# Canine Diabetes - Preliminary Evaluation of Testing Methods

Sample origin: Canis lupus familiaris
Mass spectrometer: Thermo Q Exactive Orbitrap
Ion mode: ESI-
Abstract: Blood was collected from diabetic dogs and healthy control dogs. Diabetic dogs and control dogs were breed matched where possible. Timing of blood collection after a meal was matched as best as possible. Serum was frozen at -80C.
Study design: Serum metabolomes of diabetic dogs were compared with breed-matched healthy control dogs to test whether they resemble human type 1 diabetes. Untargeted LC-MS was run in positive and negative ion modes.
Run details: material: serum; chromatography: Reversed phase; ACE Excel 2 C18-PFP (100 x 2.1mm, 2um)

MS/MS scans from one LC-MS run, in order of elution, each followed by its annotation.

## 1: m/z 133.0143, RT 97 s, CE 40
strong (>30%): 59.0131 [C2H3O2- (loss of C2H2O3)]
medium (5-30%): 89.0242 [C3H5O3- (loss of CO2)] 73.0288 71.0498 71.0134 [C3H3O2- (loss of CH2O3)] 61.0095
weak (<5%): 133.0148 [C4H5O5- precursor] 115.0039 96.9691 87.0084
The ion is C4H5O5-. Estimated probability 1.00.

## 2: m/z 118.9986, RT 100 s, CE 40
strong (>30%): 95.9519 75.0082 [C2H3O3- (loss of CO2)] 72.9927 [C2HO3- (loss of CH2O2)]
medium (5-30%): 118.9991 [C3H3O5- precursor] 100.9878 [C3HO4- (loss of H2O)]
weak (<5%): 50.9455
The ion is C3H3O5-. Estimated probability 1.00.

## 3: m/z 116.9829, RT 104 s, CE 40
strong (>30%): 116.9832 [C3HO5- precursor] 60.9925 [CHO3- (loss of C2O2)]
medium (5-30%): 92.0865 92.0821
weak (<5%): 73.0292
Ion C3HO5-, likely [M-H]- of C3H2O5; structure open. Likely class: Carboxylic acids and derivatives. Estimated probability 0.98.
Possible structures for C3H2O5 [M-H]- (probability): O=C1OC(=O)C(O)O1 (in silico) (0.15); carboxy 2-oxoacetate, O=CC(=O)OC(=O)O (0.14); something else (0.71)
